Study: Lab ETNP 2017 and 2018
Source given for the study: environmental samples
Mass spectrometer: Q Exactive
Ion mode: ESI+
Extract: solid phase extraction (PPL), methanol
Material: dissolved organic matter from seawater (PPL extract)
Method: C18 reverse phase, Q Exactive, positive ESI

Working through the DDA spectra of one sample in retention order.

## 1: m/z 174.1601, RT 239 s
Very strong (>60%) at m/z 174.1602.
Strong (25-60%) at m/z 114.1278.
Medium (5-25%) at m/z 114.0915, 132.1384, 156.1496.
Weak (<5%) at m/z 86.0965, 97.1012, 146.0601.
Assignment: Likely formula C8H19N3O ([M+H]+, ion C8H20N3O+).
Peak formulas, by exact mass: 86.0965: C5H12N+ (loss of C3H8N2O); 97.1012: C7H13+ (loss of CH7N3O); 114.0915: C6H12NO+ (loss of C2H8N2); 114.1278: C7H16N+ (loss of CH4N2O); 132.1384: C7H18NO+ (loss of CH2N2); 156.1496: C8H18N3+ (loss of H2O); 174.1602: C8H20N3O+ (precursor)
Chance of each structure for C8H19N3O [M+H]+: 9% 2-(6-hydroxyheptyl)guanidine, CC(O)CCCCCN=C(N)N; 8% 2-(3-hydroxyheptyl)guanidine, CCCCC(O)CCN=C(N)N; 83% other

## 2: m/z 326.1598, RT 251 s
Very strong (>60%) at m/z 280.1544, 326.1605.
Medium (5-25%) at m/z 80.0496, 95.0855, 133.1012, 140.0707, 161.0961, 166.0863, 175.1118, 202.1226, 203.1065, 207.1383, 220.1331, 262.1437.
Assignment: Level 3: related to the [M+H]+ ion of 3-Pyrrolidineacetic acid, 2-carboxy-4-[(1Z,3E,5R)-5-carboxy-1-methyl-1,3-hexadien-1-yl]-, (2S,3S,4S)-, CC(=CC=CC(C)C(=O)O)C1CNC(C(=O)O)C1CC(=O)O, with +CH2 (+14.0157 Da). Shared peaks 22, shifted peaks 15. Formula C16H23NO6, [M+H]+. Most simply one more CH2 (methylated form or homolog), position undetermined. The scaffold is a hypothesis.
Peak formulas, by exact mass: 80.0496: C5H6N+; 95.0855: C7H11+; 133.1012: C10H13+; 140.0707: C7H10NO2+; 161.0961: C11H13O+; 166.0863: C9H12NO2+; 175.1118: C12H15O+; 202.1226: C13H16NO+; 203.1065: C13H15O2+; 207.1383: C13H19O2+; 220.1331: C13H18NO2+; 262.1437: C15H20NO3+ (loss of CH2O2 + H2O); 280.1544: C15H22NO4+ (loss of CH2O2); 326.1605: C16H24NO6+ (precursor)

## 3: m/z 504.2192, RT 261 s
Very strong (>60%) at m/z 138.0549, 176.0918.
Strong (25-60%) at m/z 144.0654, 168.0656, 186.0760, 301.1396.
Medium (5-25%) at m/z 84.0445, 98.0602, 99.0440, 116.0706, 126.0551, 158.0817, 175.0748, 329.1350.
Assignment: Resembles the [M+H]+ spectrum of (anNAM)-Ae (CC(=O)NC1C2OCC(O2)C(O)C1OC(C)C(=O)NC(C)C(=O)NC(CCC(=O)O)C(=O)O, m/z 476.1875); the precursor differs by +C2H4. (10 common, 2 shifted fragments) Formula C21H33N3O11, [M+H]+. The link is tentative.
Peak formulas, by exact mass: 98.0602: C5H8NO+; 116.0706: C5H10NO2+; 126.0551: C6H8NO2+; 138.0549: C7H8NO2+; 144.0654: C6H10NO3+; 158.0817: C7H12NO3+; 168.0656: C8H10NO3+; 176.0918: C7H14NO4+; 186.0760: C8H12NO4+; 301.1396: C13H21N2O6+; 329.1350: C14H21N2O7+

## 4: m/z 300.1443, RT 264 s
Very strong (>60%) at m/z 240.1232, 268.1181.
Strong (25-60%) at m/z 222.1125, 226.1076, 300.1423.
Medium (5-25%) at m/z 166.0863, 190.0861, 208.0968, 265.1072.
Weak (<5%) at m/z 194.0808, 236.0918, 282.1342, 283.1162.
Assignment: Ion formula C14H22NO6+; adduct and structure open.
Peak formulas, by exact mass: 166.0863: C9H12NO2+; 190.0861: C11H12NO2+; 194.0808: C10H12NO3+; 208.0968: C11H14NO3+ (loss of C3H8O3); 222.1125: C12H16NO3+ (loss of C2H6O3); 226.1076: C11H16NO4+ (loss of C3H6O2); 236.0918: C12H14NO4+ (loss of C2H8O2); 240.1232: C12H18NO4+ (loss of C2H4O2); 265.1072: C14H17O5+ (loss of H2O + NH3); 268.1181: C13H18NO5+ (loss of CH4O); 282.1342: C14H20NO5+ (loss of H2O); 300.1423: C14H22NO6+ (precursor)

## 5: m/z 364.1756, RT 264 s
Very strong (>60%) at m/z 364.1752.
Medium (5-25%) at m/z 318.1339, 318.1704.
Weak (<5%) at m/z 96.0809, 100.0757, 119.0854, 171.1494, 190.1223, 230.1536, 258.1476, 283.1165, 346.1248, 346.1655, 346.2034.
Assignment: Ion formula C19H26NO6+; adduct and structure open.
Peak formulas, by exact mass: 96.0809: C6H10N+; 100.0757: C5H10NO+; 119.0854: C9H11+; 190.1223: C12H16NO+; 230.1536: C15H20NO+; 318.1339: C17H20NO5+ (loss of C2H6O); 318.1704: C18H24NO4+ (loss of CH2O2); 346.1655: C19H24NO5+ (loss of H2O); 364.1752: C19H26NO6+ (precursor)

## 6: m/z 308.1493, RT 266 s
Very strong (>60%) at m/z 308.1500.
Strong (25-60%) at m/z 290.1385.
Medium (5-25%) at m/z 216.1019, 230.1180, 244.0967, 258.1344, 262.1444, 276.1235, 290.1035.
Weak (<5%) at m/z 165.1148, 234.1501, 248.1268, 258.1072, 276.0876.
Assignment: Likely formula C16H21NO5 ([M+H]+, ion C16H22NO5+).
Peak formulas, by exact mass: 216.1019: C13H14NO2+ (loss of C3H8O3); 230.1180: C14H16NO2+ (loss of C2H6O3); 244.0967: C14H14NO3+ (loss of C2H8O2); 258.1344: C12H20NO5+ (loss of C4H2); 262.1444: C15H20NO3+ (loss of CH2O2); 276.1235: C15H18NO4+ (loss of CH4O); 290.1385: C16H20NO4+ (loss of H2O); 308.1500: C16H22NO5+ (precursor)

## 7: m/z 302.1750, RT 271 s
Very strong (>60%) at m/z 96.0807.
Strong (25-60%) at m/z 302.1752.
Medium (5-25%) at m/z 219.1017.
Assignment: Ion formula probably C18H24NO3+.
Peak formulas, by exact mass: 96.0807: C6H10N+; 219.1017: C13H15O3+ (loss of C5H9N); 302.1752: C18H24NO3+ (precursor)

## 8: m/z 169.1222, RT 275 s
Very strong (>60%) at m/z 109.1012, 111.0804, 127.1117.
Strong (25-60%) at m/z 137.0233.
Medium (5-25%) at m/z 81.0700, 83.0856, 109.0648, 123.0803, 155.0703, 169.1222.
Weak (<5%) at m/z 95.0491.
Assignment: Ion formula C10H17O2+; adduct and structure open.
Peak formulas, by exact mass: 81.0700: C6H9+ (loss of C4H8O2); 83.0856: C6H11+ (loss of C4H6O2); 95.0491: C6H7O+ (loss of C4H10O); 109.0648: C7H9O+ (loss of C3H8O); 109.1012: C8H13+ (loss of C2H4O2); 111.0804: C7H11O+ (loss of C3H6O); 123.0803: C8H11O+ (loss of C2H6O); 127.1117: C8H15O+ (loss of C2H2O); 169.1222: C10H17O2+ (precursor)

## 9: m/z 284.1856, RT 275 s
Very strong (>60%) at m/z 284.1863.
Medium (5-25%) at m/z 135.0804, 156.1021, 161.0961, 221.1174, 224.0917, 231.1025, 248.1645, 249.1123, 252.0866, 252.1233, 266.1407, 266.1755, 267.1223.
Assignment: Ion formula C15H26NO4+; adduct and structure open.
Peak formulas, by exact mass: 135.0804: C9H11O+; 156.1021: C8H14NO2+; 221.1174: C13H17O3+ (loss of C2H9NO); 248.1645: C15H22NO2+ (loss of 2 H2O); 266.1755: C15H24NO3+ (loss of H2O); 284.1863: C15H26NO4+ (precursor)

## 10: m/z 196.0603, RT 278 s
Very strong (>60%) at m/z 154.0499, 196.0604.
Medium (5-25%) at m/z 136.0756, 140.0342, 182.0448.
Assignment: Likely formula C9H9NO4 ([M+H]+, ion C9H10NO4+). Likely class: Pyridines and derivatives.
Peak formulas, by exact mass: 140.0342: C6H6NO3+ (loss of C3H4O); 154.0499: C7H8NO3+ (loss of C2H2O); 182.0448: C8H8NO4+ (loss of CH2); 196.0604: C9H10NO4+ (precursor)
Chance of each structure for C9H9NO4 [M+H]+: 40% COC(=O)c1cccc(C(=O)OC)n1; 4% dimethyl pyridine-2,5-dicarboxylate, COC(=O)c1ccc(C(=O)OC)nc1; 56% other

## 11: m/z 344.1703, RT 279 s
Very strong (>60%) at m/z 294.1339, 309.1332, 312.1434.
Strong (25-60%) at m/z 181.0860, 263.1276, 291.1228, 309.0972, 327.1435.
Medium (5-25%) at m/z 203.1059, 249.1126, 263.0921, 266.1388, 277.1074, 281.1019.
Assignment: Ion formula C16H26NO7+; adduct and structure open.
Peak formulas, by exact mass: 181.0860: C10H13O3+; 203.1059: C13H15O2+; 249.1126: C14H17O4+ (loss of C2H9NO3); 263.0921: C14H15O5+ (loss of C2H11NO2); 263.1276: C15H19O4+ (loss of CH7NO3); 266.1388: C14H20NO4+ (loss of C2H6O3); 277.1074: C15H17O5+ (loss of CH9NO2); 281.1019: C14H17O6+ (loss of C2H9NO); 291.1228: C16H19O5+ (loss of 2 H2O + NH3); 294.1339: C15H20NO5+ (loss of CH6O2); 309.1332: C16H21O6+ (loss of H2O + NH3); 312.1434: C15H22NO6+ (loss of CH4O); 327.1435: C16H23O7+ (loss of NH3)

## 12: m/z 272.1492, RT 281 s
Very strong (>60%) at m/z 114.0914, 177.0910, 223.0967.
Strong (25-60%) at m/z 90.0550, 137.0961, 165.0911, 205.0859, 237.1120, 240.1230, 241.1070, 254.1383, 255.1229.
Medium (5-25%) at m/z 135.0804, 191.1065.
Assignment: Ion formula C13H22NO5+; adduct and structure open.
Peak formulas, by exact mass: 135.0804: C9H11O+; 137.0961: C9H13O+; 165.0911: C10H13O2+; 177.0910: C11H13O2+ (loss of C2H9NO3); 191.1065: C12H15O2+ (loss of CH7NO3); 205.0859: C12H13O3+ (loss of CH9NO2); 223.0967: C12H15O4+ (loss of CH7NO); 237.1120: C13H17O4+ (loss of H2O + NH3); 240.1230: C12H18NO4+ (loss of CH4O); 241.1070: C12H17O5+ (loss of CH5N); 254.1383: C13H20NO4+ (loss of H2O); 255.1229: C13H19O5+ (loss of NH3)

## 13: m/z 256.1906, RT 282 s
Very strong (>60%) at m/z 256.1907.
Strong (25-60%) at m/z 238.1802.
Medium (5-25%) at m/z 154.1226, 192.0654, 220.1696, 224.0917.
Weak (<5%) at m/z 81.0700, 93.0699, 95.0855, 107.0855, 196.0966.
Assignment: Likely formula C14H25NO3 ([M+H]+, ion C14H26NO3+).
Peak formulas, by exact mass: 81.0700: C6H9+; 93.0699: C7H9+; 95.0855: C7H11+; 107.0855: C8H11+; 154.1226: C9H16NO+; 220.1696: C14H22NO+ (loss of 2 H2O); 238.1802: C14H24NO2+ (loss of H2O); 256.1907: C14H26NO3+ (precursor)

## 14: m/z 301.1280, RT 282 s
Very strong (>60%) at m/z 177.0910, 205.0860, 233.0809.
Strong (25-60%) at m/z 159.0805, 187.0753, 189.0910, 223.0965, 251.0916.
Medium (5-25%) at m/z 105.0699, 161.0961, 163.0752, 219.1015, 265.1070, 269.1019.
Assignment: Likely formula C14H20O7 ([M+H]+, ion C14H21O7+).
Peak formulas, by exact mass: 105.0699: C8H9+; 159.0805: C11H11O+; 161.0961: C11H13O+; 163.0752: C10H11O2+; 177.0910: C11H13O2+; 187.0753: C12H11O2+; 189.0910: C12H13O2+; 205.0860: C12H13O3+ (loss of C2H8O4); 219.1015: C13H15O3+ (loss of CH6O4); 223.0965: C12H15O4+ (loss of C2H6O3); 233.0809: C13H13O4+ (loss of CH8O3); 251.0916: C13H15O5+ (loss of CH6O2); 265.1070: C14H17O5+ (loss of 2 H2O); 269.1019: C13H17O6+ (loss of CH4O)

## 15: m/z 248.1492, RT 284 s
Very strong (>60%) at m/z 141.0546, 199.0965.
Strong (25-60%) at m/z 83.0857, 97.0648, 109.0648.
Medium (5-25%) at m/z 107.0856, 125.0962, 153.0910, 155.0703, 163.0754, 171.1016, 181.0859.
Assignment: Likely formula C11H18O5 ([M+NH4]+, ion C11H22NO5+).
Peak formulas, by exact mass: 83.0857: C6H11+; 97.0648: C6H9O+; 107.0856: C8H11+; 109.0648: C7H9O+; 125.0962: C8H13O+; 153.0910: C9H13O2+ (loss of C2H9NO3); 155.0703: C8H11O3+ (loss of C3H11NO2); 163.0754: C10H11O2+ (loss of CH11NO3); 171.1016: C9H15O3+ (loss of C2H7NO2); 181.0859: C10H13O3+ (loss of CH9NO2); 199.0965: C10H15O4+ (loss of CH7NO)

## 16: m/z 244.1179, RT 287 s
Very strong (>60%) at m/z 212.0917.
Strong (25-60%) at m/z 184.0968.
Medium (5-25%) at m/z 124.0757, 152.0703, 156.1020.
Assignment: Likely formula C11H17NO5 ([M+H]+, ion C11H18NO5+). Likely class: Carboxylic acids and derivatives.
Peak formulas, by exact mass: 124.0757: C7H10NO+; 152.0703: C8H10NO2+ (loss of C3H8O3); 156.1020: C8H14NO2+ (loss of C3H4O3); 184.0968: C9H14NO3+ (loss of C2H4O2); 212.0917: C10H14NO4+ (loss of CH4O)

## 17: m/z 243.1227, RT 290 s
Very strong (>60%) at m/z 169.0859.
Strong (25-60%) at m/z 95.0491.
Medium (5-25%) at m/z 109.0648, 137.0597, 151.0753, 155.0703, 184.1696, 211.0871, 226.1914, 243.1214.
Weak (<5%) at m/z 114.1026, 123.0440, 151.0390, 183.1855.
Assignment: Likely formula C12H18O5 ([M+H]+, ion C12H19O5+).
Peak formulas, by exact mass: 95.0491: C6H7O+; 109.0648: C7H9O+; 123.0440: C7H7O2+; 137.0597: C8H9O2+; 151.0753: C9H11O2+ (loss of C3H8O3); 155.0703: C8H11O3+ (loss of C4H8O2); 169.0859: C9H13O3+ (loss of C3H6O2); 243.1214: C12H19O5+ (precursor)

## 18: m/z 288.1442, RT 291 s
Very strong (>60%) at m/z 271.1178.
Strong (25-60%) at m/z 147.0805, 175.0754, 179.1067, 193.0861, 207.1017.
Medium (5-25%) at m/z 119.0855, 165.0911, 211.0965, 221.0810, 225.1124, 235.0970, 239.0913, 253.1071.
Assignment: Likely formula C13H18O6 ([M+NH4]+, ion C13H22NO6+).
Peak formulas, by exact mass: 119.0855: C9H11+; 147.0805: C10H11O+; 165.0911: C10H13O2+; 175.0754: C11H11O2+; 179.1067: C11H15O2+; 193.0861: C11H13O3+ (loss of C2H9NO3); 207.1017: C12H15O3+ (loss of CH7NO3); 211.0965: C11H15O4+ (loss of C2H7NO2); 221.0810: C12H13O4+ (loss of CH9NO2); 225.1124: C12H17O4+ (loss of CH5NO2); 235.0970: C13H15O4+ (loss of 2 H2O + NH3); 239.0913: C12H15O5+ (loss of CH7NO); 253.1071: C13H17O5+ (loss of H2O + NH3); 271.1178: C13H19O6+ (loss of NH3)

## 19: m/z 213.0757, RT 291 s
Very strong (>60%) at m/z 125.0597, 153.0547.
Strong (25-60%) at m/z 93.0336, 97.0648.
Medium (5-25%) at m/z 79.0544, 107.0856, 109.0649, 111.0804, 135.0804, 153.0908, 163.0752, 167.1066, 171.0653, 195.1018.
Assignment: Likely formula C10H12O5 ([M+H]+, ion C10H13O5+).
Peak formulas, by exact mass: 79.0544: C6H7+; 93.0336: C6H5O+; 97.0648: C6H9O+; 107.0856: C8H11+; 109.0649: C7H9O+; 111.0804: C7H11O+; 125.0597: C7H9O2+ (loss of C3H4O3); 135.0804: C9H11O+ (loss of CH2O4); 153.0547: C8H9O3+ (loss of C2H4O2); 171.0653: C8H11O4+ (loss of C2H2O)

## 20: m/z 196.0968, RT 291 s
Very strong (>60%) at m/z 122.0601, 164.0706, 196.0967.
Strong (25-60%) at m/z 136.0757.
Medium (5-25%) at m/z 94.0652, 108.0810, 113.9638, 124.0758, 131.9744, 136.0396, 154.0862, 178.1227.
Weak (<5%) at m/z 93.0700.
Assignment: Ion formula C10H14NO3+; adduct and structure open.
Peak formulas, by exact mass: 93.0700: C7H9+; 94.0652: C6H8N+; 108.0810: C7H10N+ (loss of C3H4O3); 122.0601: C7H8NO+ (loss of C3H6O2); 124.0758: C7H10NO+ (loss of C3H4O2); 136.0396: C7H6NO2+ (loss of C3H8O); 136.0757: C8H10NO+ (loss of C2H4O2); 154.0862: C8H12NO2+ (loss of C2H2O); 164.0706: C9H10NO2+ (loss of CH4O); 196.0967: C10H14NO3+ (precursor)

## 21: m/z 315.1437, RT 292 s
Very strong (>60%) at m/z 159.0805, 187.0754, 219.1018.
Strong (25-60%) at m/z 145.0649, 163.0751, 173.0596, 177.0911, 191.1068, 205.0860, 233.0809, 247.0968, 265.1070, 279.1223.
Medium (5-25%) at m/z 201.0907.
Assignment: Likely formula C15H22O7 ([M+H]+, ion C15H23O7+).
Peak formulas, by exact mass: 145.0649: C10H9O+; 159.0805: C11H11O+; 163.0751: C10H11O2+; 173.0596: C11H9O2+; 177.0911: C11H13O2+; 187.0754: C12H11O2+; 191.1068: C12H15O2+; 201.0907: C13H13O2+; 205.0860: C12H13O3+; 219.1018: C13H15O3+ (loss of C2H8O4); 233.0809: C13H13O4+ (loss of C2H10O3); 247.0968: C14H15O4+ (loss of CH8O3); 265.1070: C14H17O5+ (loss of CH6O2); 279.1223: C15H19O5+ (loss of 2 H2O)

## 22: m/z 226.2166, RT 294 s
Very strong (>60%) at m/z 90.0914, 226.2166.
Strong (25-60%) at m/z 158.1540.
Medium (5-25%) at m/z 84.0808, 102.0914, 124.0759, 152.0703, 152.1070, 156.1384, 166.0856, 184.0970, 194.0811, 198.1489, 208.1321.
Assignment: Ion formula C14H28NO+; adduct and structure open.
Peak formulas, by exact mass: 84.0808: C5H10N+; 90.0914: C4H12NO+; 102.0914: C5H12NO+; 156.1384: C9H18NO+ (loss of C5H10); 158.1540: C9H20NO+ (loss of C5H8); 226.2166: C14H28NO+ (precursor)

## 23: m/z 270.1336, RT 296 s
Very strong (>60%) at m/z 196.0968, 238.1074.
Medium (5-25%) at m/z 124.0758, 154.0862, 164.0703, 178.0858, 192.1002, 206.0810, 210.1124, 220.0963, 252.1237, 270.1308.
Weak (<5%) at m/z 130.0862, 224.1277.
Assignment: Ion formula C13H20NO5+; adduct and structure open.
Peak formulas, by exact mass: 124.0758: C7H10NO+; 130.0862: C6H12NO2+; 154.0862: C8H12NO2+; 164.0703: C9H10NO2+; 178.0858: C10H12NO2+ (loss of C3H8O3); 196.0968: C10H14NO3+ (loss of C3H6O2); 206.0810: C11H12NO3+ (loss of C2H8O2); 210.1124: C11H16NO3+ (loss of C2H4O2); 220.0963: C12H14NO3+ (loss of CH6O2); 224.1277: C12H18NO3+ (loss of CH2O2); 238.1074: C12H16NO4+ (loss of CH4O); 252.1237: C13H18NO4+ (loss of H2O); 270.1308: C13H20NO5+ (precursor)

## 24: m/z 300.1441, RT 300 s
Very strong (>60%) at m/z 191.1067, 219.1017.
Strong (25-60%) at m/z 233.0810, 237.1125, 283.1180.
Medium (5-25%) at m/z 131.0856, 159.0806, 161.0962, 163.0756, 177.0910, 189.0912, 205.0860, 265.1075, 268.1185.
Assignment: Likely formula C14H18O6 ([M+NH4]+, ion C14H22NO6+).
Peak formulas, by exact mass: 131.0856: C10H11+; 159.0806: C11H11O+; 161.0962: C11H13O+; 163.0756: C10H11O2+; 177.0910: C11H13O2+; 189.0912: C12H13O2+; 191.1067: C12H15O2+; 205.0860: C12H13O3+ (loss of C2H9NO3); 219.1017: C13H15O3+ (loss of CH7NO3); 233.0810: C13H13O4+ (loss of CH9NO2); 237.1125: C13H17O4+ (loss of CH5NO2); 265.1075: C14H17O5+ (loss of H2O + NH3); 268.1185: C13H18NO5+ (loss of CH4O); 283.1180: C14H19O6+ (loss of NH3)

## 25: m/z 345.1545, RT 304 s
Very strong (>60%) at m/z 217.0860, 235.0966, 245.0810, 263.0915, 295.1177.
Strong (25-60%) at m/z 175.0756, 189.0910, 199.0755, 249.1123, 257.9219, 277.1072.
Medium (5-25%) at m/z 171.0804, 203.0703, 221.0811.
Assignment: Likely formula C16H24O8 ([M+H]+, ion C16H25O8+). Likely class: Carboxylic acids and derivatives.
Peak formulas, by exact mass: 171.0804: C12H11O+; 175.0756: C11H11O2+; 189.0910: C12H13O2+; 199.0755: C13H11O2+; 217.0860: C13H13O3+; 235.0966: C13H15O4+; 245.0810: C14H13O4+; 249.1123: C14H17O4+ (loss of C2H8O4); 263.0915: C14H15O5+ (loss of C2H10O3); 277.1072: C15H17O5+ (loss of CH8O3); 295.1177: C15H19O6+ (loss of CH6O2)

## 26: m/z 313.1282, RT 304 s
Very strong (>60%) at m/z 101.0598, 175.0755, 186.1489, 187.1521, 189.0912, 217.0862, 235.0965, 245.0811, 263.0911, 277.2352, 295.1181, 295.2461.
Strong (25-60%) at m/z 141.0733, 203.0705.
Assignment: Likely formula C15H20O7 ([M+H]+, ion C15H21O7+).
Peak formulas, by exact mass: 101.0598: C5H9O2+; 175.0755: C11H11O2+; 189.0912: C12H13O2+; 203.0705: C12H11O3+; 217.0862: C13H13O3+ (loss of C2H8O4); 235.0965: C13H15O4+ (loss of C2H6O3); 245.0811: C14H13O4+ (loss of CH8O3); 263.0911: C14H15O5+ (loss of CH6O2); 295.1181: C15H19O6+ (loss of H2O)

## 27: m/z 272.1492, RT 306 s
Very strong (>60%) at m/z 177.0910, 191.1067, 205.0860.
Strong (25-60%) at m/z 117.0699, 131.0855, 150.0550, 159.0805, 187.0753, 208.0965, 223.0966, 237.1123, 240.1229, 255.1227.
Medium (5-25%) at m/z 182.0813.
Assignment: Ion formula C13H22NO5+; adduct and structure open.
Peak formulas, by exact mass: 117.0699: C9H9+; 131.0855: C10H11+; 159.0805: C11H11O+; 177.0910: C11H13O2+ (loss of C2H9NO3); 182.0813: C9H12NO3+ (loss of C4H10O2); 187.0753: C12H11O2+ (loss of CH11NO3); 191.1067: C12H15O2+ (loss of CH7NO3); 205.0860: C12H13O3+ (loss of CH9NO2); 208.0965: C11H14NO3+ (loss of C2H8O2); 223.0966: C12H15O4+ (loss of CH7NO); 237.1123: C13H17O4+ (loss of H2O + NH3); 240.1229: C12H18NO4+ (loss of CH4O); 255.1227: C13H19O5+ (loss of NH3)

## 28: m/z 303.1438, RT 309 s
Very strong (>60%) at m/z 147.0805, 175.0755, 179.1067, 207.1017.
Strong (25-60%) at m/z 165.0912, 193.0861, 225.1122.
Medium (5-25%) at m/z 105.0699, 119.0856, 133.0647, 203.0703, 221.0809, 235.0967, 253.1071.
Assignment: Likely formula C14H22O7 ([M+H]+, ion C14H23O7+).
Peak formulas, by exact mass: 105.0699: C8H9+; 119.0856: C9H11+; 133.0647: C9H9O+; 147.0805: C10H11O+; 165.0912: C10H13O2+; 175.0755: C11H11O2+; 179.1067: C11H15O2+; 193.0861: C11H13O3+; 203.0703: C12H11O3+; 207.1017: C12H15O3+ (loss of C2H8O4); 221.0809: C12H13O4+ (loss of C2H10O3); 225.1122: C12H17O4+ (loss of C2H6O3); 235.0967: C13H15O4+ (loss of CH8O3); 253.1071: C13H17O5+ (loss of CH6O2)

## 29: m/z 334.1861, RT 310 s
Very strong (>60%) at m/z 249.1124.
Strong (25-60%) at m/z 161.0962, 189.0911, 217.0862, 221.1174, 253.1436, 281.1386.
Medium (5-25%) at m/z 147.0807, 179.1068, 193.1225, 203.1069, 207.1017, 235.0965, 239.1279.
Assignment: Likely formula C15H24O7 ([M+NH4]+, ion C15H28NO7+).
Peak formulas, by exact mass: 147.0807: C10H11O+; 161.0962: C11H13O+; 179.1068: C11H15O2+; 189.0911: C12H13O2+; 193.1225: C12H17O2+; 203.1069: C13H15O2+; 207.1017: C12H15O3+; 217.0862: C13H13O3+; 221.1174: C13H17O3+; 235.0965: C13H15O4+ (loss of C2H13NO3); 239.1279: C13H19O4+ (loss of C2H9NO3); 249.1124: C14H17O4+ (loss of CH11NO3); 253.1436: C14H21O4+ (loss of CH7NO3); 281.1386: C15H21O5+ (loss of 2 H2O + NH3)

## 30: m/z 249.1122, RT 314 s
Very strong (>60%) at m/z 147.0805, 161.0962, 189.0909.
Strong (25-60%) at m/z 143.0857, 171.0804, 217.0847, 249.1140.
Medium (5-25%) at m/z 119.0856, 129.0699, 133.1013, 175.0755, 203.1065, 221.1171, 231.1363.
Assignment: Ion formula C14H17O4+; adduct and structure open.
Peak formulas, by exact mass: 119.0856: C9H11+; 129.0699: C10H9+; 133.1013: C10H13+; 143.0857: C11H11+; 147.0805: C10H11O+; 161.0962: C11H13O+ (loss of C3H4O3); 171.0804: C12H11O+ (loss of C2H6O3); 175.0755: C11H11O2+ (loss of C3H6O2); 189.0909: C12H13O2+ (loss of C2H4O2); 203.1065: C13H15O2+ (loss of CH2O2); 221.1171: C13H17O3+ (loss of CO); 249.1140: C14H17O4+ (precursor)

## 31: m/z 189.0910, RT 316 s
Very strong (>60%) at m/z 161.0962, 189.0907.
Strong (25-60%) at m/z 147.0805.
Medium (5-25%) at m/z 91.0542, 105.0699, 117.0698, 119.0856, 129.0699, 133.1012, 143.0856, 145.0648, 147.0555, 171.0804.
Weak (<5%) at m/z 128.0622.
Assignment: Ion formula C12H13O2+; adduct and structure open.
Peak formulas, by exact mass: 91.0542: C7H7+ (loss of C5H6O2); 105.0699: C8H9+ (loss of C4H4O2); 117.0698: C9H9+ (loss of C3H4O2); 119.0856: C9H11+ (loss of C3H2O2); 129.0699: C10H9+ (loss of C2H4O2); 133.1012: C10H13+ (loss of C2O2); 143.0856: C11H11+ (loss of CH2O2); 145.0648: C10H9O+ (loss of C2H4O); 147.0805: C10H11O+ (loss of C2H2O); 161.0962: C11H13O+ (loss of CO); 171.0804: C12H11O+ (loss of H2O); 189.0907: C12H13O2+ (precursor)

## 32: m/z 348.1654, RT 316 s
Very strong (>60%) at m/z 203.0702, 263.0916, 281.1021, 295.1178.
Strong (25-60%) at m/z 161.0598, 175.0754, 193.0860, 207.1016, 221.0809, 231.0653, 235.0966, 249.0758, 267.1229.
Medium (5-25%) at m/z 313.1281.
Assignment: Likely formula C15H22O8 ([M+NH4]+, ion C15H26NO8+).
Peak formulas, by exact mass: 161.0598: C10H9O2+; 175.0754: C11H11O2+; 203.0702: C12H11O3+; 207.1016: C12H15O3+; 221.0809: C12H13O4+; 231.0653: C13H11O4+; 235.0966: C13H15O4+; 249.0758: C13H13O5+ (loss of C2H13NO3); 263.0916: C14H15O5+ (loss of CH11NO3); 267.1229: C14H19O5+ (loss of CH7NO3); 281.1021: C14H17O6+ (loss of CH9NO2); 295.1178: C15H19O6+ (loss of 2 H2O + NH3); 313.1281: C15H21O7+ (loss of H2O + NH3)

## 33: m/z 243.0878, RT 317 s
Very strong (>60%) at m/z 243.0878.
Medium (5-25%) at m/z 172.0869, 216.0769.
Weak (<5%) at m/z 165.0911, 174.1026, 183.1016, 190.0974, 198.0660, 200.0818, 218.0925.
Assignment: lumichrome, C12H10N4O2, [M+H]+, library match (level 2). SMILES O=c1[nH]c(=O)[nH]c2nc3cc(C)c(C)cc3nc12. Belongs to Pteridines and derivatives.
Peak formulas, by exact mass: 172.0869: C10H10N3+ (loss of C2HNO2); 198.0660: C11H8N3O+ (loss of CH3NO); 200.0818: C11H10N3O+ (loss of HNCO); 216.0769: C11H10N3O2+ (loss of HCN); 243.0878: C12H11N4O2+ (precursor)
